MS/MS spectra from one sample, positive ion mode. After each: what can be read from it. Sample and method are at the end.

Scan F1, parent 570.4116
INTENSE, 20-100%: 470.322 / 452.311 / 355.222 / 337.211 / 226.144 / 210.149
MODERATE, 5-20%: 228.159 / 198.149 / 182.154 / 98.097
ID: Ion formula C30H56N3O7+; adduct and structure open. (p = 0.95). Elutes at 445 s.
Peak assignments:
  470.322 = C24H44N3O6+ loss of C6H12O
  452.311 = C24H42N3O5+ loss of C6H14O2
  355.222 = C18H31N2O5+
  228.159 = C12H22NO3+
  226.144 = C12H20NO3+
  210.149 = C12H20NO2+
  198.149 = C11H20NO2+
  182.154 = C11H20NO+
  98.097 = C6H12N+

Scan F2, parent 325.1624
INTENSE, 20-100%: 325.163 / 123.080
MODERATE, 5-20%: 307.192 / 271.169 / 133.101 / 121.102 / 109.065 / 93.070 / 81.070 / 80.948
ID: Likely formula C15H26O6 ([M+Na]+, ion C15H26NaO6+). This ion alone may not settle the call. (p = 0.93). Elutes at 527 s.
Peak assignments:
  325.163 = C15H26NaO6+ (precursor)
  133.101 = C10H13+ loss of C5H13NaO6
  123.080 = C8H11O+
  121.102 = C9H13+
  109.065 = C7H9O+
  93.070 = C7H9+
  81.070 = C6H9+

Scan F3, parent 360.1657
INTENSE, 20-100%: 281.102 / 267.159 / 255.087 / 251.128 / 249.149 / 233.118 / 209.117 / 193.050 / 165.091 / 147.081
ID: Ion formula C16H26NO8+; adduct and structure open. Class: Benzene and substituted derivatives. (p = 1.00). Elutes at 319 s.
Peak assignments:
  281.102 = C14H17O6+ loss of C2H9NO2
  267.159 = C15H23O4+ loss of CH3NO4
  255.087 = C12H15O6+ loss of C4H11NO2
  251.128 = C14H19O4+ loss of C2H7NO4
  249.149 = C15H21O3+ loss of CH5NO5
  233.118 = C14H17O3+ loss of C2H9NO5
  209.117 = C12H17O3+ loss of C4H9NO5
  193.050 = C10H9O4+ loss of C6H17NO4
  165.091 = C10H13O2+ loss of C6H13NO6
  147.081 = C10H11O+

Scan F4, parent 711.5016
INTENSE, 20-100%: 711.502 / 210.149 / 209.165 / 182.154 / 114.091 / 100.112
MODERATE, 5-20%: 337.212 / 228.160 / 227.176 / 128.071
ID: Likely formula C36H66N6O8 ([M+H]+, ion C36H67N6O8+). (p = 0.72). Elutes at 312 s.
Peak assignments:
  711.502 = C36H67N6O8+ (precursor)
  337.212 = C18H29N2O4+
  228.160 = C12H22NO3+
  227.176 = C12H23N2O2+
  210.149 = C12H20NO2+
  209.165 = C12H21N2O+
  182.154 = C11H20NO+
  128.071 = C6H10NO2+
  114.091 = C6H12NO+
  100.112 = C6H14N+

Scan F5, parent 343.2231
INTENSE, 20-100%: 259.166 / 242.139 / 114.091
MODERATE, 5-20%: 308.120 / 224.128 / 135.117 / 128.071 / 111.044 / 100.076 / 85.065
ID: Likely formula C17H30N2O5 ([M+H]+, ion C17H31N2O5+). (p = 0.92). Elutes at 278 s.
Peak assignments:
  259.166 = C12H23N2O4+ loss of C5H8O
  242.139 = C12H20NO4+ loss of C5H11NO
  224.128 = C12H18NO3+ loss of C5H13NO2
  135.117 = C10H15+
  128.071 = C6H10NO2+
  114.091 = C6H12NO+
  111.044 = C6H7O2+
  100.076 = C5H10NO+
  85.065 = C5H9O+

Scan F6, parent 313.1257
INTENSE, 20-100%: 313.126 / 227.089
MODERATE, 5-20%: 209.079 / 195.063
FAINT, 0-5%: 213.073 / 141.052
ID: Likely formula C13H22O7 ([M+Na]+, ion C13H22NaO7+). (p = 0.98). Elutes at 354 s.
Structure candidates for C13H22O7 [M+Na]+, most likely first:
  0.13 COC(=O)CC(C)OC(=O)CC(C)OC(=O)CC(C)O
  0.87 not listed
Peak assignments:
  313.126 = C13H22NaO7+ (precursor)
  227.089 = C9H16NaO5+ loss of C4H6O2
  213.073 = C8H14NaO5+ loss of C5H8O2
  209.079 = C9H14NaO4+ loss of C4H8O3
  195.063 = C8H12NaO4+ loss of C5H10O3
  141.052 = C5H10NaO3+ loss of C8H12O4

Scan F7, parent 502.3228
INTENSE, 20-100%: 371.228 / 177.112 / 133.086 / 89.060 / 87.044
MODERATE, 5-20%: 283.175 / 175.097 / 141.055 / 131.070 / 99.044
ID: Ion formula C22H48NO11+; adduct and structure open. (p = 1.00). Elutes at 318 s.
Structure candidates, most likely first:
  0.14 NCCOCCOCCOCCOCCOCCOCCOCCOCCOCCOCCO as [M+H]+
  0.14 C=COCCOCCOCCOCCOCCOCCOCCOCCOCCOCCO as [M+NH4]+
  0.06 1,4,7,10,13,16,19,22,25,28,31-undecaoxacyclotritriacontane, C1COCCOCCOCCOCCOCCOCCOCCOCCOCCOCCO1 as [M+NH4]+
  0.03 CC(C)(C)OC(=O)COCCOCCOCCOCCOCCOCCOCCOCCO as [M+NH4]+
  0.63 not listed
Peak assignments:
  371.228 = C16H35O9+ loss of C6H13NO2
  283.175 = C12H27O7+
  177.112 = C8H17O4+
  175.097 = C8H15O4+
  141.055 = C7H9O3+
  133.086 = C6H13O3+
  131.070 = C6H11O3+
  99.044 = C5H7O2+
  89.060 = C4H9O2+
  87.044 = C4H7O2+

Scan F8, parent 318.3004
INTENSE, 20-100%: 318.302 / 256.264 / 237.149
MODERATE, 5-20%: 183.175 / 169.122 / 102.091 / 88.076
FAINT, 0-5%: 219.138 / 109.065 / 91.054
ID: Ion formula C18H40NO3+; adduct and structure open. (p = 0.98). Elutes at 517 s.
Peak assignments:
  318.302 = C18H40NO3+ (precursor)
  256.264 = C16H34NO+ loss of C2H6O2
  169.122 = C10H17O2+ loss of C8H23NO
  109.065 = C7H9O+
  91.054 = C7H7+

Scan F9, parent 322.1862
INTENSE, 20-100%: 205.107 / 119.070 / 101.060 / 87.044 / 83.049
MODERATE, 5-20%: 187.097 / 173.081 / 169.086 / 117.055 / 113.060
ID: Likely formula C14H24O7 ([M+NH4]+, ion C14H28NO7+). (p = 0.95). Elutes at 439 s.
Structure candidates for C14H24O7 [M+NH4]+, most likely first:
  0.13 COC(=O)CC(C)OC(=O)CC(C)OC(=O)CC(C)OC
  0.87 not listed
Peak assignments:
  205.107 = C9H17O5+ loss of C5H11NO2
  187.097 = C9H15O4+ loss of C5H13NO3
  173.081 = C8H13O4+ loss of C6H15NO3
  169.086 = C9H13O3+ loss of C5H15NO4
  119.070 = C5H11O3+
  117.055 = C5H9O3+
  113.060 = C6H9O2+
  101.060 = C5H9O2+
  87.044 = C4H7O2+
  83.049 = C5H7O+

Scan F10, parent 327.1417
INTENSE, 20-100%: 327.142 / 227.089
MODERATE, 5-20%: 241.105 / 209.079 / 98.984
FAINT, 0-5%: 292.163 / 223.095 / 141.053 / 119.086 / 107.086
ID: Likely formula C14H24O7 ([M+Na]+, ion C14H24NaO7+). (p = 0.95). Elutes at 404 s.
Peak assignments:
  327.142 = C14H24NaO7+ (precursor)
  241.105 = C10H18NaO5+ loss of C4H6O2
  227.089 = C9H16NaO5+ loss of C5H8O2
  223.095 = C10H16NaO4+ loss of C4H8O3
  209.079 = C9H14NaO4+ loss of C5H10O3
  141.053 = C5H10NaO3+ loss of C9H14O4
  119.086 = C9H11+
  107.086 = C8H11+

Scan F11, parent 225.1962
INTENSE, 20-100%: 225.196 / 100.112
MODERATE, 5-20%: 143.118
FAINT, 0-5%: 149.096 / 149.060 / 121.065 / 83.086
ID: Dicyclohexylurea, O=C(NC1CCCCC1)NC1CCCCC1; C13H24N2O, [M+H]+. No standard was run. Class: Organic carbonic acids and derivatives. (p = 0.94). Elutes at 518 s.
Structure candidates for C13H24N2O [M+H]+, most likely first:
  0.94 Dicyclohexylurea, O=C(NC1CCCCC1)NC1CCCCC1
  0.06 not listed
Peak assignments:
  225.196 = C13H25N2O+ (precursor)
  143.118 = C7H15N2O+ from *NC(=O)NC1CCCCC1
  121.065 = C8H9O+ loss of C5H16N2
  100.112 = C6H14N+ from *NC1CCCCC1
  83.086 = C6H11+ from *C1CCCCC1

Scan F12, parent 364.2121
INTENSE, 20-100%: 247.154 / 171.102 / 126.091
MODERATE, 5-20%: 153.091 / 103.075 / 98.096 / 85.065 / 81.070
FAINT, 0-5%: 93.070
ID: Ion formula C20H30NO5+; adduct and structure open. (p = 0.97). Elutes at 580 s.
Peak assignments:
  247.154 = C12H23O5+ loss of C8H7N
  171.102 = C9H15O3+ loss of C11H15NO2
  153.091 = C9H13O2+
  103.075 = C5H11O2+
  93.070 = C7H9+
  85.065 = C5H9O+
  81.070 = C6H9+

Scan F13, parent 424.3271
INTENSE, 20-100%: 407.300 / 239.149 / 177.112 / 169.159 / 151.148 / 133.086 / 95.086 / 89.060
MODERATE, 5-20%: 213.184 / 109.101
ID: Likely formula C21H42O7 ([M+NH4]+, ion C21H46NO7+). (p = 0.99). Elutes at 525 s.
Peak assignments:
  407.300 = C21H43O7+ loss of NH3
  239.149 = C10H23O6+ loss of C11H23NO
  213.184 = C13H25O2+
  177.112 = C8H17O4+
  169.159 = C11H21O+
  151.148 = C11H19+
  133.086 = C6H13O3+
  109.101 = C8H13+
  95.086 = C7H11+
  89.060 = C4H9O2+

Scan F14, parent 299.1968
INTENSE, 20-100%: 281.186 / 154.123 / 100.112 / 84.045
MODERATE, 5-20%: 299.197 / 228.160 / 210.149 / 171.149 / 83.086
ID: Likely formula C15H26N2O4 ([M+H]+, ion C15H27N2O4+). (p = 0.87). Elutes at 267 s.
Structure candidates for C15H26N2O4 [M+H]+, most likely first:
  0.10 C=CC(=O)NCCCCCCNC(=O)CCCCC(=O)O (in silico)
  0.90 not listed
Peak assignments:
  299.197 = C15H27N2O4+ (precursor)
  281.186 = C15H25N2O3+ loss of H2O
  228.160 = C12H22NO3+ loss of C3H5NO
  210.149 = C12H20NO2+ loss of C3H7NO2
  171.149 = C9H19N2O+ loss of C6H8O3
  154.123 = C9H16NO+ loss of C6H11NO3
  100.112 = C6H14N+ loss of C9H13NO4
  84.045 = C4H6NO+
  83.086 = C6H11+

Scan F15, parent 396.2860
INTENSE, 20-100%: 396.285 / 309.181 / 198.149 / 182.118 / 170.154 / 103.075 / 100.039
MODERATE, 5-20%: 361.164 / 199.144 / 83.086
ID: Level 4: C21H37N3O4 | [M+H]+. Elutes at 420 s.
Peak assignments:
  396.285 = C21H38N3O4+ (precursor)
  309.181 = C16H25N2O4+ loss of C5H13N
  199.144 = C10H19N2O2+ loss of C11H19NO2
  198.149 = C11H20NO2+ loss of C10H18N2O2
  182.118 = C10H16NO2+
  170.154 = C10H20NO+
  103.075 = C5H11O2+
  100.039 = C4H6NO2+
  83.086 = C6H11+

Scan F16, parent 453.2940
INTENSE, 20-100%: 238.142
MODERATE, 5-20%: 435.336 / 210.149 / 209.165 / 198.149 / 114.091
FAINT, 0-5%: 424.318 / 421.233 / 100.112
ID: Likely formula C11H21NO3 ([2M+Na]+, ion C22H42N2NaO6+). Class: Fatty Acyls. This ion alone may not settle the call. (p = 0.91). Elutes at 350 s.
Peak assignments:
  238.142 = C11H21NNaO3+
  210.149 = C12H20NO2+
  209.165 = C12H21N2O+
  198.149 = C11H20NO2+
  114.091 = C6H12NO+
  100.112 = C6H14N+

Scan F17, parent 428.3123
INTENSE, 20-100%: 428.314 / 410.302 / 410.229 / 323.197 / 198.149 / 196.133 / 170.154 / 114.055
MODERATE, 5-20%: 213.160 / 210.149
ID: Likely formula C22H41N3O5 ([M+H]+, ion C22H42N3O5+). (p = 0.90). Elutes at 374 s.
Peak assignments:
  428.314 = C22H42N3O5+ (precursor)
  410.302 = C22H40N3O4+ loss of H2O
  213.160 = C11H21N2O2+
  210.149 = C12H20NO2+
  198.149 = C11H20NO2+
  196.133 = C11H18NO2+
  170.154 = C10H20NO+
  114.055 = C5H8NO2+

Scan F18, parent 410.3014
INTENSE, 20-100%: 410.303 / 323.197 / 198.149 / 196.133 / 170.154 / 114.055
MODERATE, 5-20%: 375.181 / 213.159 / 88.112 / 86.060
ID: Likely formula C22H39N3O4 ([M+H]+, ion C22H40N3O4+). (p = 0.85). Elutes at 452 s.
Peak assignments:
  410.303 = C22H40N3O4+ (precursor)
  323.197 = C17H27N2O4+ loss of C5H13N
  213.159 = C11H21N2O2+ loss of C11H19NO2
  198.149 = C11H20NO2+
  196.133 = C11H18NO2+
  170.154 = C10H20NO+
  114.055 = C5H8NO2+
  88.112 = C5H14N+
  86.060 = C4H8NO+

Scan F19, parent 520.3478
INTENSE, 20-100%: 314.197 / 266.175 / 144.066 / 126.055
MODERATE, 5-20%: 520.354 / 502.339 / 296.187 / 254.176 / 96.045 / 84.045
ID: Likely formula C26H49NO9 ([M+H]+, ion C26H50NO9+). (p = 0.99). Elutes at 591 s.
Peak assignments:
  520.354 = C26H50NO9+ (precursor)
  502.339 = C26H48NO8+ loss of H2O
  314.197 = C16H28NO5+
  266.175 = C15H24NO3+
  254.176 = C14H24NO3+
  144.066 = C6H10NO3+
  126.055 = C6H8NO2+
  96.045 = C5H6NO+
  84.045 = C4H6NO+

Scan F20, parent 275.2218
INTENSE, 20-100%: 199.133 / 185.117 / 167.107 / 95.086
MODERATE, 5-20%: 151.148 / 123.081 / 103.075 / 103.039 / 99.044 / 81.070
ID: Likely formula C15H30O4 ([M+H]+, ion C15H31O4+). (p = 0.93). Elutes at 507 s.
Peak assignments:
  151.148 = C11H19+ loss of C4H12O4
  123.081 = C8H11O+ loss of C7H20O3
  103.075 = C5H11O2+ loss of C10H20O2
  103.039 = C4H7O3+ loss of C11H24O
  99.044 = C5H7O2+ loss of C10H24O2
  95.086 = C7H11+ loss of C8H20O4
  81.070 = C6H9+ loss of C9H22O4

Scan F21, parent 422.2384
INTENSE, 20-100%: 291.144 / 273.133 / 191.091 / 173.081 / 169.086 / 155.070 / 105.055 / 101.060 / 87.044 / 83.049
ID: Likely formula C19H32O9 ([M+NH4]+, ion C19H36NO9+). Class: Carboxylic acids and derivatives. (p = 0.95). Elutes at 423 s.
Peak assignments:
  291.144 = C13H23O7+ loss of C6H13NO2
  273.133 = C13H21O6+ loss of C6H15NO3
  191.091 = C8H15O5+
  173.081 = C8H13O4+
  169.086 = C9H13O3+
  155.070 = C8H11O3+
  105.055 = C4H9O3+
  101.060 = C5H9O2+
  87.044 = C4H7O2+
  83.049 = C5H7O+

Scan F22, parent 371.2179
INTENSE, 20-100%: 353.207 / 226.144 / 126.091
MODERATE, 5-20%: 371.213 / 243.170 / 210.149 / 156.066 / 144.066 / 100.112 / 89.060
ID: Tentative composition C18H31N2O6+. (p = 0.80). Elutes at 262 s.
Peak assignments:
  353.207 = C18H29N2O5+ loss of H2O
  243.170 = C12H23N2O3+ loss of C6H8O3
  226.144 = C12H20NO3+ loss of C6H11NO3
  210.149 = C12H20NO2+ loss of C6H11NO4
  156.066 = C7H10NO3+
  144.066 = C6H10NO3+
  126.091 = C7H12NO+
  100.112 = C6H14N+
  89.060 = C4H9O2+

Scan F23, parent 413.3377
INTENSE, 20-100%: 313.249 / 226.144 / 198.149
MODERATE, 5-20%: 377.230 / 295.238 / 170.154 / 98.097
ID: Ion formula C23H45N2O4+; adduct and structure open. (p = 0.90). Elutes at 555 s.
Peak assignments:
  313.249 = C17H33N2O3+ loss of C6H12O
  295.238 = C17H31N2O2+ loss of C6H14O2
  226.144 = C12H20NO3+ loss of C11H25NO
  198.149 = C11H20NO2+
  170.154 = C10H20NO+
  98.097 = C6H12N+

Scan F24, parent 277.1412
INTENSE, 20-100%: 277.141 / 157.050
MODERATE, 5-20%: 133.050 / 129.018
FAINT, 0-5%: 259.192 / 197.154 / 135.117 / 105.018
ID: Ion formula C14H22NaO4+; adduct and structure open. This ion alone may not settle the call. (p = 0.94). Elutes at 430 s.
Peak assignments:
  277.141 = C14H22NaO4+ (precursor)
  197.154 = C12H21O2+ loss of C2HNaO2
  157.050 = C7H9O4+ loss of C7H13Na
  135.117 = C10H15+ loss of C4H7NaO4
  133.050 = C5H9O4+ loss of C9H13Na
  129.018 = C5H5O4+ loss of C9H17Na
  105.018 = C3H5O4+ loss of C11H17Na

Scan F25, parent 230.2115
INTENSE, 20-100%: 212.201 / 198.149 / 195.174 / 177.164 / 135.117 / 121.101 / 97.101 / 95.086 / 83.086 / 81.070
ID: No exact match. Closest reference: delta-Tridecalactone, CCCCCCCCC1CCCC(=O)O1 ([M+H]+ 213.1849), shifted by +17.0265 (+H3N). That gives C13H28NO2+. The formula is firmer than the structure. Elutes at 462 s.
Peak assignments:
  212.201 = C13H26NO+ loss of H2O
  195.174 = C13H23O+ loss of H2O + NH3
  177.164 = C13H21+ loss of 2 H2O + NH3
  135.117 = C10H15+ loss of C3H13NO2
  121.101 = C9H13+ loss of C4H15NO2
  97.101 = C7H13+ loss of C6H15NO2
  95.086 = C7H11+ loss of C6H17NO2
  83.086 = C6H11+ loss of C7H17NO2
  81.070 = C6H9+ loss of C7H19NO2

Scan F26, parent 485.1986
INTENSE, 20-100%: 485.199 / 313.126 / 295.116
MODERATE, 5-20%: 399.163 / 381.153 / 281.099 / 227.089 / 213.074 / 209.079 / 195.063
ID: Likely formula C21H34O11 ([M+Na]+, ion C21H34NaO11+). Class: Carboxylic acids and derivatives. (p = 0.99). Elutes at 480 s.
Structure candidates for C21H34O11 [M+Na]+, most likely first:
  0.20 COC(=O)CC(C)OC(=O)CC(C)OC(=O)CC(C)OC(=O)CC(C)OC(=O)CC(C)O (in silico)
  0.80 not listed
Peak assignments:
  485.199 = C21H34NaO11+ (precursor)
  399.163 = C17H28NaO9+ loss of C4H6O2
  381.153 = C17H26NaO8+ loss of C4H8O3
  313.126 = C13H22NaO7+ loss of C8H12O4
  295.116 = C13H20NaO6+ loss of C8H14O5
  281.099 = C12H18NaO6+
  227.089 = C9H16NaO5+
  213.074 = C8H14NaO5+
  209.079 = C9H14NaO4+
  195.063 = C8H12NaO4+

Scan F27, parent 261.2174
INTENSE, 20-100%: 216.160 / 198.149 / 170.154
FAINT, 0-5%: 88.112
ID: Ion formula C13H29N2O3+; adduct and structure open. (p = 0.98). Elutes at 349 s.
Peak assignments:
  216.160 = C11H22NO3+ loss of C2H7N
  198.149 = C11H20NO2+ loss of C2H9NO
  170.154 = C10H20NO+ loss of C3H9NO2
  88.112 = C5H14N+ loss of C8H15NO3

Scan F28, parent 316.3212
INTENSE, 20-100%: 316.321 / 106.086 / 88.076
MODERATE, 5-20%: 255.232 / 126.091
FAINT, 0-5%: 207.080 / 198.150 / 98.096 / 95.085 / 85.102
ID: Ion formula C19H42NO2+; adduct and structure open. (p = 0.99). Elutes at 581 s.
Peak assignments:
  316.321 = C19H42NO2+ (precursor)
  95.085 = C7H11+
  85.102 = C6H13+

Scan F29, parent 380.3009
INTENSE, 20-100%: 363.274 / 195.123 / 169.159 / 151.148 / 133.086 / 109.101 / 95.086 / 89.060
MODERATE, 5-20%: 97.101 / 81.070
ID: Likely formula C19H38O6 ([M+NH4]+, ion C19H42NO6+). (p = 0.99). Elutes at 517 s.
Peak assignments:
  363.274 = C19H39O6+ loss of NH3
  195.123 = C8H19O5+ loss of C11H23NO
  169.159 = C11H21O+
  151.148 = C11H19+
  133.086 = C6H13O3+
  109.101 = C8H13+
  97.101 = C7H13+
  95.086 = C7H11+
  89.060 = C4H9O2+
  81.070 = C6H9+

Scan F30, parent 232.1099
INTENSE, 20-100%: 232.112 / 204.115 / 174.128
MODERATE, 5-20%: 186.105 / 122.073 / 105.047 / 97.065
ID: Ion formula C11H19ClNO2+; adduct and structure open. (p = 0.91). Elutes at 297 s.
Peak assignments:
  232.112 = C11H19ClNO2+ (precursor)
  204.115 = C10H19ClNO+ loss of CO
  186.105 = C10H17ClN+ loss of CH2O2
  122.073 = C5H13ClN+ loss of C6H6O2
  105.047 = C5H10Cl+ loss of C6H9NO2
  97.065 = C6H9O+ loss of C5H10ClNO

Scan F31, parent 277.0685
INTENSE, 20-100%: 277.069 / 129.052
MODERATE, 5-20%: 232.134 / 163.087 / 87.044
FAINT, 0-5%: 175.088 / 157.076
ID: Likely formula C12H14O6 ([M+Na]+, ion C12H14NaO6+). (p = 0.96). Elutes at 270 s.
Structure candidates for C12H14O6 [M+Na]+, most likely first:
  0.27 2-[2-(2-hydroxyethoxy)ethoxycarbonyl]benzoic acid, O=C(O)c1ccccc1C(=O)OCCOCCO
  0.73 not listed
Peak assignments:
  277.069 = C12H14NaO6+ (precursor)
  129.052 = C4H10NaO3+ loss of C8H4O3
  87.044 = C4H7O2+ loss of C8H7NaO4

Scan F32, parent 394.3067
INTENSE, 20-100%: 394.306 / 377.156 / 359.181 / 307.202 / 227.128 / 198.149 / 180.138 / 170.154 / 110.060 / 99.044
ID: Ion formula C22H40N3O3+; adduct and structure open. (p = 0.97). Elutes at 379 s.
Peak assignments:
  394.306 = C22H40N3O3+ (precursor)
  307.202 = C17H27N2O3+ loss of C5H13N
  198.149 = C11H20NO2+ loss of C11H20N2O
  180.138 = C11H18NO+
  170.154 = C10H20NO+
  110.060 = C6H8NO+
  99.044 = C5H7O2+

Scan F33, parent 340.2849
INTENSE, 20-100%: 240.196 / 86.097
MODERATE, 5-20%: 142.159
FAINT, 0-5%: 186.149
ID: Ion formula C20H38NO3+; adduct and structure open. (p = 0.97). Elutes at 625 s.
Peak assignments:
  240.196 = C14H26NO2+ loss of C6H12O
  186.149 = C10H20NO2+ loss of C10H18O
  142.159 = C9H20N+ loss of C11H18O3
  86.097 = C5H12N+

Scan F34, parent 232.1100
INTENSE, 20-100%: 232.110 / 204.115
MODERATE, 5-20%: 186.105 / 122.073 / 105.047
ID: Ion formula C11H19ClNO2+; adduct and structure open. (p = 0.91). Elutes at 346 s.
Peak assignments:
  232.110 = C11H19ClNO2+ (precursor)
  204.115 = C10H19ClNO+ loss of CO
  186.105 = C10H17ClN+ loss of CH2O2
  122.073 = C5H13ClN+ loss of C6H6O2
  105.047 = C5H10Cl+ loss of C6H9NO2

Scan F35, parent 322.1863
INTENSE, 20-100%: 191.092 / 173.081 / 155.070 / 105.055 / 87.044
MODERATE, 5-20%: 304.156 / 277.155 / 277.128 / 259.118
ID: Likely formula C14H24O7 ([M+NH4]+, ion C14H28NO7+). (p = 0.96). Elutes at 305 s.
Structure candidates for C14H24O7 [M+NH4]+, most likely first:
  0.17 CCOC(=O)CC(C)OC(=O)CC(C)OC(=O)CC(C)O
  0.83 not listed
Peak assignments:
  277.128 = C12H21O7+ loss of C2H7N
  259.118 = C12H19O6+ loss of C2H9NO
  191.092 = C8H15O5+ loss of C6H13NO2
  173.081 = C8H13O4+ loss of C6H15NO3
  155.070 = C8H11O3+ loss of C6H17NO4
  105.055 = C4H9O3+
  87.044 = C4H7O2+

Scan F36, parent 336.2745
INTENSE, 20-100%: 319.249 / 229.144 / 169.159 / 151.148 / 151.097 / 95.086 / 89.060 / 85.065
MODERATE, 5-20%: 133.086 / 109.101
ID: Likely formula C17H34O5 ([M+NH4]+, ion C17H38NO5+). (p = 0.97). Elutes at 522 s.
Peak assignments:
  319.249 = C17H35O5+ loss of NH3
  169.159 = C11H21O+ loss of C6H17NO4
  151.148 = C11H19+ loss of C6H19NO5
  151.097 = C6H15O4+ loss of C11H23NO
  109.101 = C8H13+
  95.086 = C7H11+
  85.065 = C5H9O+

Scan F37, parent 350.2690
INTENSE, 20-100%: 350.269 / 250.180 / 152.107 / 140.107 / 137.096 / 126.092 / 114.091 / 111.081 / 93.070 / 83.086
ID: Ion formula C21H36NO3+; adduct and structure open. (p = 1.00). Elutes at 625 s.
Peak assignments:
  350.269 = C21H36NO3+ (precursor)
  250.180 = C15H24NO2+ loss of C6H12O
  152.107 = C9H14NO+ loss of C12H22O2
  140.107 = C8H14NO+
  137.096 = C9H13O+
  126.092 = C7H12NO+
  114.091 = C6H12NO+
  111.081 = C7H11O+
  93.070 = C7H9+
  83.086 = C6H11+

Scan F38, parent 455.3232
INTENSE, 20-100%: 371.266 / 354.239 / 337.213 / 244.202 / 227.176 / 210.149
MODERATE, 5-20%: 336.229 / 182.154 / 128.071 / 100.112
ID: Likely formula C23H42N4O5 ([M+H]+, ion C23H43N4O5+). (p = 0.90). Elutes at 277 s.
Peak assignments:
  371.266 = C18H35N4O4+ loss of C5H8O
  354.239 = C18H32N3O4+ loss of C5H11NO
  337.213 = C18H29N2O4+ loss of C5H14N2O
  336.229 = C18H30N3O3+ loss of C5H13NO2
  244.202 = C12H26N3O2+
  227.176 = C12H23N2O2+
  210.149 = C12H20NO2+
  182.154 = C11H20NO+
  128.071 = C6H10NO2+
  100.112 = C6H14N+

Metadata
Source given for the study: environmental samples
MS platform: Q Exactive
Study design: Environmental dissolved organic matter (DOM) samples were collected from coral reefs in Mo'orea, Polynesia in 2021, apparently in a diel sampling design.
Setting: coral reef
Material: reef water dissolved organic matter
Data set: Moorea2021 Diel PearlJam Recharge
Accession: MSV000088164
